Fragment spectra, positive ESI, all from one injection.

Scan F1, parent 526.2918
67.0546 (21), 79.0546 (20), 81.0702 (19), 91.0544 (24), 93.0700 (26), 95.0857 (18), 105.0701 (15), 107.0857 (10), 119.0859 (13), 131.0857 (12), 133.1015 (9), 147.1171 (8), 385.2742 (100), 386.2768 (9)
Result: LPE 22:6, C27H44NO7P, [M+H]+; lysophosphatidylethanolamine by its class-specific fragments. RT = 5.0 min.
Peak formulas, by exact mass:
  385.2742 = C25H37O3+
  147.1171 = C11H15+
  133.1015 = C10H13+
  131.0857 = C10H11+
  119.0859 = C9H11+
  107.0857 = C8H11+
  105.0701 = C8H9+
  95.0857 = C7H11+
  93.0700 = C7H9+
  91.0544 = C7H7+
  81.0702 = C6H9+
  79.0546 = C6H7+
  67.0546 = C5H7+

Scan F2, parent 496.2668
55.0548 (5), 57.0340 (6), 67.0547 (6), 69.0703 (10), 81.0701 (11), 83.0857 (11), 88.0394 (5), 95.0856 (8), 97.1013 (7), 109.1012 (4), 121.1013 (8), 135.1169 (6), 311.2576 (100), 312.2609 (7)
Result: Composition C22H43NO9P+; not identified further. Class: Glycerophospholipids. Confidence 1.00. RT = 4.8 min.
Peak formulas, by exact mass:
  311.2576 = C19H35O3+
  135.1169 = C10H15+
  121.1013 = C9H13+
  109.1012 = C8H13+
  97.1013 = C7H13+
  95.0856 = C7H11+
  88.0394 = C3H6NO2+
  83.0857 = C6H11+
  81.0701 = C6H9+
  69.0703 = C5H9+
  67.0547 = C5H7+
  57.0340 = C3H5O+
  55.0548 = C4H7+

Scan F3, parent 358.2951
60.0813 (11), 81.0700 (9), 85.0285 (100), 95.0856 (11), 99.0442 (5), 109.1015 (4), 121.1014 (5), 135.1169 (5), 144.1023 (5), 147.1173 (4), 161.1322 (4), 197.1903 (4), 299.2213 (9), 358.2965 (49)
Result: [M+H]+ of CAR 13:0, C20H39NO4 (rule-based lipid annotation). RT = 4.9 min.
Peak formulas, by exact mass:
  358.2965 = precursor
  299.2213 = C17H31O4+
  197.1903 = C13H25O+
  161.1322 = C12H17+
  144.1023 = C7H14NO2+
  135.1169 = C10H15+
  121.1014 = C9H13+
  109.1015 = C8H13+
  99.0442 = C5H7O2+
  95.0856 = C7H11+
  85.0285 = C4H5O2+
  81.0700 = C6H9+
  60.0813 = C3H10N+

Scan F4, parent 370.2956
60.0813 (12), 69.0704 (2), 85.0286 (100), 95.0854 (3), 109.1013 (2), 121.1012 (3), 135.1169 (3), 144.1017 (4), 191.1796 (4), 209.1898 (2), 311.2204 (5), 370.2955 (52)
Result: [M+H]+ of CAR 14:1, C21H39NO4 (rule-based lipid annotation). RT = 4.9 min.
Peak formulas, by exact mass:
  370.2955 = precursor
  311.2204 = C18H31O4+
  191.1796 = C14H23+
  85.0286 = C4H5O2+
  60.0813 = C3H10N+

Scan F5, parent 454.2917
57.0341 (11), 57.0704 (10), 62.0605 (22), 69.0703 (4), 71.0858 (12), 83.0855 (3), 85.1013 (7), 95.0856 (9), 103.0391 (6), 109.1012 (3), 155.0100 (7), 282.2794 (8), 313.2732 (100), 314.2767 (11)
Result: Lipid: LPE 16:0 (C21H44NO7P, [M+H]+). The spectrum gives chain length, not branching or attachment site. RT = 5.1 min.
Peak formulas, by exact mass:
  313.2732 = C19H37O3+
  282.2794 = C18H36NO+
  155.0100 = C3H8O5P+
  103.0391 = C4H7O3+
  95.0856 = C7H11+
  85.1013 = C6H13+
  71.0858 = C5H11+
  62.0605 = C2H8NO+
  57.0704 = C4H9+
  57.0341 = C3H5O+

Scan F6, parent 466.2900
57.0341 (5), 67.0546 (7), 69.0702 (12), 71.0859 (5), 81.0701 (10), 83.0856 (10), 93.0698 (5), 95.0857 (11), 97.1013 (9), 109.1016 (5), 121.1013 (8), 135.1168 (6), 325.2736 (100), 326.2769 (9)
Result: [M+H]+ of LPE 17:1, C22H44NO7P (rule-based lipid annotation). RT = 5.0 min.
Peak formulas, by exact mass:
  325.2736 = C20H37O3+
  135.1168 = C10H15+
  121.1013 = C9H13+
  109.1016 = C8H13+
  97.1013 = C7H13+
  95.0857 = C7H11+
  93.0698 = C7H9+
  83.0856 = C6H11+
  81.0701 = C6H9+
  71.0859 = C5H11+
  69.0702 = C5H9+
  67.0546 = C5H7+
  57.0341 = C3H5O+

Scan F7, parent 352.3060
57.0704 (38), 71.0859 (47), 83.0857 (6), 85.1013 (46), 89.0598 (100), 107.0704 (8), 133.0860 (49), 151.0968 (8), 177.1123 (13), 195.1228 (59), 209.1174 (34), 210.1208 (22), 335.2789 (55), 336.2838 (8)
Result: Ion C18H42NO5+, likely [M+NH4]+ of C18H38O5; structure open. Class: Organooxygen compounds. Confidence 0.95. RT = 5.1 min.
Candidates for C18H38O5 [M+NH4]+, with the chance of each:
  2-[2-[2-(2-decoxyethoxy)ethoxy]ethoxy]ethanol, CCCCCCCCCCOCCOCCOCCOCCO (37%)
  2-[2-[2-[2-(8-methylnonoxy)ethoxy]ethoxy]ethoxy]ethanol, CC(C)CCCCCCCOCCOCCOCCOCCO (5%)
  not listed (58%)
Peak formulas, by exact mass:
  335.2789 = C18H39O5+
  195.1228 = C8H19O5+
  151.0968 = C6H15O4+
  107.0704 = C4H11O3+
  85.1013 = C6H13+
  83.0857 = C6H11+
  71.0859 = C5H11+
  57.0704 = C4H9+

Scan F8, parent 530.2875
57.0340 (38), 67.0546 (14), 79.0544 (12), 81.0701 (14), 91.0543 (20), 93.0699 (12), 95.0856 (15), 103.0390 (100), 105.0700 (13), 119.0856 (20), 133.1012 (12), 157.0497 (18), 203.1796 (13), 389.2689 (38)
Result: Composition C26H45NO8P+; not identified further. Class: Glycerophospholipids. Confidence 0.92. RT = 5.1 min.
Peak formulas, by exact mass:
  389.2689 = C24H37O4+
  203.1796 = C15H23+
  157.0497 = C7H9O4+
  133.1012 = C10H13+
  119.0856 = C9H11+
  105.0700 = C8H9+
  103.0390 = C4H7O3+
  95.0856 = C7H11+
  93.0699 = C7H9+
  91.0543 = C7H7+
  81.0701 = C6H9+
  79.0544 = C6H7+
  67.0546 = C5H7+
  57.0340 = C3H5O+

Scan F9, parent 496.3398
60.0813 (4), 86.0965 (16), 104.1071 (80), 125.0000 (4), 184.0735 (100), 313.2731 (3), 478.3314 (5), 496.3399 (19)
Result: Lipid: LPC 16:0 (C24H50NO7P, [M+H]+). RT = 5.1 min.
Peak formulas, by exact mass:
  496.3399 = precursor
  478.3314 = C24H49NO6P+
  184.0735 = C5H15NO4P+
  125.0000 = C2H6O4P+
  104.1071 = C5H14NO+
  86.0965 = C5H12N+
  60.0813 = C3H10N+

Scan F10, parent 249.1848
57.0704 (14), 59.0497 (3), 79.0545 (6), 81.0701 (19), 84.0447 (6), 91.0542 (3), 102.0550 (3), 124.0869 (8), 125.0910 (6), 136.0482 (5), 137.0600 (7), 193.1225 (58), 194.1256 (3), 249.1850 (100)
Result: Ion C16H25O2+, likely [M+H]+ of C16H24O2; structure open. Confidence 0.94. RT = 5.2 min.
Candidates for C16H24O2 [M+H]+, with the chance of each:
  3',5'-Bis(tert-butyl)-4'-hydroxyacetophenone, CC(=O)c1cc(C(C)(C)C)c(O)c(C(C)(C)C)c1 (35%)
  not listed (65%)
Peak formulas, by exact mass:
  249.1850 = precursor
  193.1225 = C12H17O2+
  137.0600 = C8H9O2+
  91.0542 = C7H7+
  81.0701 = C6H9+
  79.0545 = C6H7+
  59.0497 = C3H7O+
  57.0704 = C4H9+

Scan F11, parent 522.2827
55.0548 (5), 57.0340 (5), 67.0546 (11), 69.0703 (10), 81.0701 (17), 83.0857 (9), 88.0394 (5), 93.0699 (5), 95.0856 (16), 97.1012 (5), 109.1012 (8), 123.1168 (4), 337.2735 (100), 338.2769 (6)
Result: Composition C24H45NO9P+; not identified further. Class: Glycerophospholipids. Confidence 0.99. RT = 4.9 min.
Peak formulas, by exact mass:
  337.2735 = C21H37O3+
  123.1168 = C9H15+
  109.1012 = C8H13+
  97.1012 = C7H13+
  95.0856 = C7H11+
  93.0699 = C7H9+
  88.0394 = C3H6NO2+
  83.0857 = C6H11+
  81.0701 = C6H9+
  69.0703 = C5H9+
  67.0546 = C5H7+
  57.0340 = C3H5O+
  55.0548 = C4H7+

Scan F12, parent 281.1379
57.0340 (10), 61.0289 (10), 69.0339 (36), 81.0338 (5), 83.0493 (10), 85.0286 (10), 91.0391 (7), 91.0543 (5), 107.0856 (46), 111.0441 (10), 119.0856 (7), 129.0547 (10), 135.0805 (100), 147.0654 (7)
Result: Composition C15H21O5+; not identified further. Confidence 1.00. RT = 4.9 min.
Candidates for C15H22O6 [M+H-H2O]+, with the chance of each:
  Cc1ccc(C2OC(CO)C(O)C(C(O)CO)O2)cc1C (27%)
  Cc1ccc(C2OCC(O)C(C(O)C(O)CO)O2)cc1C (9%)
  Cc1ccc(C2OCC(O)C(C(O)C(O)CO)O2)c(C)c1 (7%)
  not listed (57%)
Peak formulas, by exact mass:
  147.0654 = C6H11O4+
  135.0805 = C9H11O+
  129.0547 = C6H9O3+
  119.0856 = C9H11+
  111.0441 = C6H7O2+
  107.0856 = C8H11+
  91.0543 = C7H7+
  91.0391 = C3H7O3+
  85.0286 = C4H5O2+
  83.0493 = C5H7O+
  81.0338 = C5H5O+
  69.0339 = C4H5O+
  61.0289 = C2H5O2+
  57.0340 = C3H5O+

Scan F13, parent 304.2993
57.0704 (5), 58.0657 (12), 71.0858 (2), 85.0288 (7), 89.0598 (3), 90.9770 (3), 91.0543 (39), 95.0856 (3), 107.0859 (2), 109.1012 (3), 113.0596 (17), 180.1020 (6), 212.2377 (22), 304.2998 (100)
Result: Benzododecinium, CCCCCCCCCCCC[N+](C)(C)Cc1ccccc1 or a close isomer (C21H38N, [M]+). Class: Benzene and substituted derivatives. Confidence 0.93. RT = 5.2 min.
Candidates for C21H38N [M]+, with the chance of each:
  Benzododecinium, CCCCCCCCCCCC[N+](C)(C)Cc1ccccc1 (93%)
  not listed (7%)
Peak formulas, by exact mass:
  304.2998 = precursor
  212.2377 = C14H30N+
  109.1012 = C8H13+
  107.0859 = C8H11+
  95.0856 = C7H11+
  91.0543 = C7H7+
  71.0858 = C5H11+
  58.0657 = C3H8N+
  57.0704 = C4H9+

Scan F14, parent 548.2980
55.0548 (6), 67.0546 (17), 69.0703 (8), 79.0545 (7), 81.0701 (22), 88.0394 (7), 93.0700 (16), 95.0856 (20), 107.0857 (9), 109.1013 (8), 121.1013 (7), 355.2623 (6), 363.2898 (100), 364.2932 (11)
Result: Composition C26H47NO9P+; not identified further. Class: Glycerophospholipids. Confidence 0.93. RT = 5.1 min.
Peak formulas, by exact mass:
  363.2898 = C23H39O3+
  121.1013 = C9H13+
  109.1013 = C8H13+
  107.0857 = C8H11+
  95.0856 = C7H11+
  93.0700 = C7H9+
  88.0394 = C3H6NO2+
  81.0701 = C6H9+
  79.0545 = C6H7+
  69.0703 = C5H9+
  67.0546 = C5H7+
  55.0548 = C4H7+

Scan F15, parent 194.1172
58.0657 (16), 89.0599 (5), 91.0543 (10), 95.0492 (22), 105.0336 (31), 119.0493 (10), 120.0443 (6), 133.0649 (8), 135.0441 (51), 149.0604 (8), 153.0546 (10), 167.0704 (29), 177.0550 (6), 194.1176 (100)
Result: Composition C11H16NO2+; not identified further. Confidence 0.97. RT = 4.9 min.
Peak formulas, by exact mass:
  194.1176 = precursor
  149.0604 = C9H9O2+
  135.0441 = C8H7O2+
  133.0649 = C9H9O+
  120.0443 = C7H6NO+
  119.0493 = C8H7O+
  105.0336 = C7H5O+
  95.0492 = C6H7O+
  91.0543 = C7H7+
  58.0657 = C3H8N+

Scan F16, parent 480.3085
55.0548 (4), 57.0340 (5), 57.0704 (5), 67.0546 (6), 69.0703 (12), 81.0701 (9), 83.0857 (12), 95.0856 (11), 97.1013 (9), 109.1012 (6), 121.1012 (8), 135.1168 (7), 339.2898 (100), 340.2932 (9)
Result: [M+H]+ of LPE 18:1, C23H46NO7P (rule-based lipid annotation). RT = 5.1 min.
Peak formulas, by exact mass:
  339.2898 = C21H39O3+
  135.1168 = C10H15+
  121.1012 = C9H13+
  109.1012 = C8H13+
  97.1013 = C7H13+
  95.0856 = C7H11+
  83.0857 = C6H11+
  81.0701 = C6H9+
  69.0703 = C5H9+
  67.0546 = C5H7+
  57.0704 = C4H9+
  57.0340 = C3H5O+

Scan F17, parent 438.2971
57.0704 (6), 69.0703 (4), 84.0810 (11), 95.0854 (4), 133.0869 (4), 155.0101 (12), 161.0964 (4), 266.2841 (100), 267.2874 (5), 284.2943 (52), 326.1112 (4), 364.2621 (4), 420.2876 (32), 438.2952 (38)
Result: Level 3: C21H44NO6P | [M+H]+ | LPE O-16:1 or isomer. Compound class: ether lysophosphatidylethanolamine. RT = 5.2 min.
Peak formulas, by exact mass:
  438.2952 = precursor
  420.2876 = C21H43NO5P+
  364.2621 = C18H39NO4P+
  284.2943 = C18H38NO+
  266.2841 = C18H36N+
  155.0101 = C3H8O5P+
  95.0854 = C7H11+
  84.0810 = C5H10N+

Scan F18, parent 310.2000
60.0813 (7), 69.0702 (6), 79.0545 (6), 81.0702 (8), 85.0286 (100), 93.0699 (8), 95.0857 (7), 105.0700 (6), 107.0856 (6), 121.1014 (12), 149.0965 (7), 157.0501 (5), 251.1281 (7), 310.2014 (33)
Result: Lipid: CAR 10:3 (C17H27NO4, [M+H]+). RT = 5.0 min.
Peak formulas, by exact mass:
  310.2014 = precursor
  251.1281 = C14H19O4+
  157.0501 = C7H9O4+
  149.0965 = C10H13O+
  121.1014 = C9H13+
  107.0856 = C8H11+
  105.0700 = C8H9+
  95.0857 = C7H11+
  93.0699 = C7H9+
  85.0286 = C4H5O2+
  81.0702 = C6H9+
  79.0545 = C6H7+
  69.0702 = C5H9+
  60.0813 = C3H10N+

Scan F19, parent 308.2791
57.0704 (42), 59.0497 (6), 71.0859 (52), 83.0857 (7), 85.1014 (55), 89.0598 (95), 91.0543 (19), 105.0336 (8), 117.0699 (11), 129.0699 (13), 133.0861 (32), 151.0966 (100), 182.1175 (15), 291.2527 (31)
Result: Ion C16H38NO4+, likely [M+NH4]+ of C16H34O4; structure open. Class: Organooxygen compounds. Confidence 0.94. RT = 5.1 min.
Candidates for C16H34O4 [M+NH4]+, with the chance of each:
  2-[2-(2-decoxyethoxy)ethoxy]ethanol, CCCCCCCCCCOCCOCCOCCO (49%)
  2-[2-[2-(8-methylnonoxy)ethoxy]ethoxy]ethanol, CC(C)CCCCCCCOCCOCCOCCO (14%)
  2-[2-[2-(3-methylnonoxy)ethoxy]ethoxy]ethanol, CCCCCCC(C)CCOCCOCCOCCO (6%)
  2-[2-[2-(7-methylnonoxy)ethoxy]ethoxy]ethanol, CCC(C)CCCCCCOCCOCCOCCO (4%)
  not listed (27%)
Peak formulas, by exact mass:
  291.2527 = C16H35O4+
  151.0966 = C6H15O4+
  91.0543 = C7H7+
  85.1014 = C6H13+
  83.0857 = C6H11+
  71.0859 = C5H11+
  59.0497 = C3H7O+
  57.0704 = C4H9+

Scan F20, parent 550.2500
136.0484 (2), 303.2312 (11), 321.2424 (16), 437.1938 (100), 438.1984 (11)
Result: No confident match or formula. RT = 4.9 min

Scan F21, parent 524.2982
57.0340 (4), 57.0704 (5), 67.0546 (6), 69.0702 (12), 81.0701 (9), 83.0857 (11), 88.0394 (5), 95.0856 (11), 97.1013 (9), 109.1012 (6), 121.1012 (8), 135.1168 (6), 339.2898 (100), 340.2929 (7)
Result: Composition C24H47NO9P+; not identified further. Class: Glycerophospholipids. Confidence 1.00. RT = 5.1 min.
Peak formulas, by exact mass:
  339.2898 = C21H39O3+
  135.1168 = C10H15+
  121.1012 = C9H13+
  109.1012 = C8H13+
  97.1013 = C7H13+
  95.0856 = C7H11+
  88.0394 = C3H6NO2+
  83.0857 = C6H11+
  81.0701 = C6H9+
  69.0702 = C5H9+
  67.0546 = C5H7+
  57.0704 = C4H9+
  57.0340 = C3H5O+

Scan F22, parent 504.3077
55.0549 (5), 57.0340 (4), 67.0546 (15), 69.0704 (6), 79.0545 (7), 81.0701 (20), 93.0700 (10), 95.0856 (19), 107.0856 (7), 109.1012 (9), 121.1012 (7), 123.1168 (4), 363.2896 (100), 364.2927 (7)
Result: Lipid: LPE 20:3 (C25H46NO7P, [M+H]+). Double-bond position and branching are not determined. RT = 5.1 min.
Peak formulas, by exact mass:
  363.2896 = C23H39O3+
  123.1168 = C9H15+
  121.1012 = C9H13+
  109.1012 = C8H13+
  107.0856 = C8H11+
  95.0856 = C7H11+
  93.0700 = C7H9+
  81.0701 = C6H9+
  79.0545 = C6H7+
  69.0704 = C5H9+
  67.0546 = C5H7+
  57.0340 = C3H5O+
  55.0549 = C4H7+

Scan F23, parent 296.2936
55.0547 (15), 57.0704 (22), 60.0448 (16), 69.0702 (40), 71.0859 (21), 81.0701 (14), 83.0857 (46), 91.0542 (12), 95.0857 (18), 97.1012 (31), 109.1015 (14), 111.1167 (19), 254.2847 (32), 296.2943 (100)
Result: Composition C19H38NO+; not identified further. Confidence 0.98. RT = 5.2 min.
Peak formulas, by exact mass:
  296.2943 = precursor
  254.2847 = C17H36N+
  111.1167 = C8H15+
  109.1015 = C8H13+
  97.1012 = C7H13+
  95.0857 = C7H11+
  91.0542 = C7H7+
  83.0857 = C6H11+
  81.0701 = C6H9+
  71.0859 = C5H11+
  69.0702 = C5H9+
  60.0448 = C2H6NO+
  57.0704 = C4H9+
  55.0547 = C4H7+

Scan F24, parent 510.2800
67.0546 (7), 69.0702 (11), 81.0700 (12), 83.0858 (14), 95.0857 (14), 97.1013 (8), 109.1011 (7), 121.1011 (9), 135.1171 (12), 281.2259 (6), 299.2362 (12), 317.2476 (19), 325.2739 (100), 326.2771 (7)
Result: Composition C23H45NO9P+; not identified further. Class: Glycerophospholipids. Confidence 0.94. RT = 5.0 min.
Peak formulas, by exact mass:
  325.2739 = C20H37O3+
  317.2476 = C21H33O2+
  299.2362 = C21H31O+
  281.2259 = C21H29+
  135.1171 = C10H15+
  121.1011 = C9H13+
  109.1011 = C8H13+
  97.1013 = C7H13+
  95.0857 = C7H11+
  83.0858 = C6H11+
  81.0700 = C6H9+
  69.0702 = C5H9+
  67.0546 = C5H7+

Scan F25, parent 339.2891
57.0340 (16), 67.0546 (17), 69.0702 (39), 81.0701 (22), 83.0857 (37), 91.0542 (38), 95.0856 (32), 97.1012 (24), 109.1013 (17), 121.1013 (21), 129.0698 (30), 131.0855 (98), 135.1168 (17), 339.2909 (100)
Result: Composition C21H39O3+; not identified further. Confidence 1.00. RT = 5.1 min.
Peak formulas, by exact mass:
  339.2909 = precursor
  135.1168 = C10H15+
  131.0855 = C10H11+
  129.0698 = C10H9+
  121.1013 = C9H13+
  109.1013 = C8H13+
  97.1012 = C7H13+
  95.0856 = C7H11+
  91.0542 = C7H7+
  83.0857 = C6H11+
  81.0701 = C6H9+
  69.0702 = C5H9+
  67.0546 = C5H7+
  57.0340 = C3H5O+

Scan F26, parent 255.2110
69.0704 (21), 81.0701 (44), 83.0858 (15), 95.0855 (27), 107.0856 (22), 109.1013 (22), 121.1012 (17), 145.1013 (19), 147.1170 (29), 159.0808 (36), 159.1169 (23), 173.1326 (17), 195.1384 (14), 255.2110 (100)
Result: Composition C19H27+; not identified further. Class: Steroids and steroid derivatives. Confidence 1.00. RT = 4.9 min.
Peak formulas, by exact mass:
  255.2110 = precursor
  173.1326 = C13H17+
  159.1169 = C12H15+
  147.1170 = C11H15+
  145.1013 = C11H13+
  121.1012 = C9H13+
  109.1013 = C8H13+
  107.0856 = C8H11+
  95.0855 = C7H11+
  83.0858 = C6H11+
  81.0701 = C6H9+
  69.0704 = C5H9+

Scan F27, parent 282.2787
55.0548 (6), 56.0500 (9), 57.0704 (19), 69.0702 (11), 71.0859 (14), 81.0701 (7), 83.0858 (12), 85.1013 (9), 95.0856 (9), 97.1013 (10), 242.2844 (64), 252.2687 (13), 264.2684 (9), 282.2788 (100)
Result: Ion formula probably C18H36NO+. Possibly formed in the source. Confidence 0.61. RT = 5.0 min.
Peak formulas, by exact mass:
  282.2788 = precursor
  264.2684 = C18H34N+
  252.2687 = C17H34N+
  97.1013 = C7H13+
  95.0856 = C7H11+
  85.1013 = C6H13+
  83.0858 = C6H11+
  81.0701 = C6H9+
  71.0859 = C5H11+
  69.0702 = C5H9+
  57.0704 = C4H9+
  56.0500 = C3H6N+
  55.0548 = C4H7+

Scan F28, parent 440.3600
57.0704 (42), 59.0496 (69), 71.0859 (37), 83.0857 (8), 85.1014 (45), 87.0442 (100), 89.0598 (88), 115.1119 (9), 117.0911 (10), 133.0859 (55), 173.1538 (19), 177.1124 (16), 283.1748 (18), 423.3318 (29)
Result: Ion C22H50NO7+, likely [M+NH4]+ of C22H46O7; structure open. Class: Organooxygen compounds. Confidence 0.99. RT = 5.1 min.
Candidates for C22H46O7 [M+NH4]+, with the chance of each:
  CCCCCCCCCCOCCOCCOCCOCCOCCOCCO (44%)
  CC(C)CCCCCCCOCCOCCOCCOCCOCCOCCO (7%)
  not listed (49%)
Peak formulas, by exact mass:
  423.3318 = C22H47O7+
  283.1748 = C12H27O7+
  177.1124 = C8H17O4+
  173.1538 = C10H21O2+
  133.0859 = C6H13O3+
  117.0911 = C6H13O2+
  115.1119 = C7H15O+
  89.0598 = C4H9O2+
  87.0442 = C4H7O2+
  85.1014 = C6H13+
  83.0857 = C6H11+
  71.0859 = C5H11+
  59.0496 = C3H7O+
  57.0704 = C4H9+

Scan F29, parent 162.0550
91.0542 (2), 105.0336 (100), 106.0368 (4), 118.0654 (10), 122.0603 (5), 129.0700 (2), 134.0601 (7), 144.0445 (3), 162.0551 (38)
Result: Composition C9H8NO2+; not identified further. Confidence 0.99. RT = 5.2 min.
Peak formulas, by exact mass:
  162.0551 = precursor
  134.0601 = C8H8NO+
  118.0654 = C8H8N+
  105.0336 = C7H5O+

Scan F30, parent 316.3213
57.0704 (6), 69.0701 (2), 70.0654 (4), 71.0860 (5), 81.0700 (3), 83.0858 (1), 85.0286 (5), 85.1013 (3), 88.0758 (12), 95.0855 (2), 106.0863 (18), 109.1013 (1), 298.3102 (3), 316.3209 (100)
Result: Composition C19H42NO2+; not identified further. Confidence 1.00. RT = 5.1 min.
Peak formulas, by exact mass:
  316.3209 = precursor
  298.3102 = C19H40NO+
  109.1013 = C8H13+
  95.0855 = C7H11+
  85.1013 = C6H13+
  83.0858 = C6H11+
  81.0700 = C6H9+
  71.0860 = C5H11+
  69.0701 = C5H9+
  57.0704 = C4H9+

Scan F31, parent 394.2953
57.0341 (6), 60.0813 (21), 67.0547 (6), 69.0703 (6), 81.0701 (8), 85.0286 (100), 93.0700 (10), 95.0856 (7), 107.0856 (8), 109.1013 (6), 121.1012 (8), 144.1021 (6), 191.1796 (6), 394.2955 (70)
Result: Composition C23H40NO4+; not identified further. Class: Fatty Acyls. Confidence 1.00. RT = 4.9 min.
Peak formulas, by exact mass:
  394.2955 = precursor
  191.1796 = C14H23+
  144.1021 = C7H14NO2+
  121.1012 = C9H13+
  109.1013 = C8H13+
  107.0856 = C8H11+
  95.0856 = C7H11+
  93.0700 = C7H9+
  85.0286 = C4H5O2+
  81.0701 = C6H9+
  69.0703 = C5H9+
  67.0547 = C5H7+
  60.0813 = C3H10N+
  57.0341 = C3H5O+

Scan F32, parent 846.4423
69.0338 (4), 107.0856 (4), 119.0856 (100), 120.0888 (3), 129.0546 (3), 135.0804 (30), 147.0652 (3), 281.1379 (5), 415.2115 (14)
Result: Not annotated. RT = 4.9 min

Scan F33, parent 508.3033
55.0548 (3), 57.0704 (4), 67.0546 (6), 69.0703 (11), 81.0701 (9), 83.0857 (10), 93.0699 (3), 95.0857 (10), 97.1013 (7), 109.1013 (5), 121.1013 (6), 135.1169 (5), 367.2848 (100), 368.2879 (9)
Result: Composition C24H47NO8P+; not identified further. Class: Glycerophospholipids. Confidence 1.00. RT = 5.3 min.
Peak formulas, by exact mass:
  367.2848 = C22H39O4+
  135.1169 = C10H15+
  121.1013 = C9H13+
  109.1013 = C8H13+
  97.1013 = C7H13+
  95.0857 = C7H11+
  83.0857 = C6H11+
  81.0701 = C6H9+
  69.0703 = C5H9+
  67.0546 = C5H7+

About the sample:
Source: Homo sapiens
Acquired on: Q Exactive
Study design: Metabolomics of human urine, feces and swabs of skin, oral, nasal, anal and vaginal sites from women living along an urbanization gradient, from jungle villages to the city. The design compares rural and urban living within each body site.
Method: C18 positive ESI, Q Exactive
Clinical group: healthy
Extract: methanol
Material: urine
Project: Amerindians UrbanizationGradient
MassIVE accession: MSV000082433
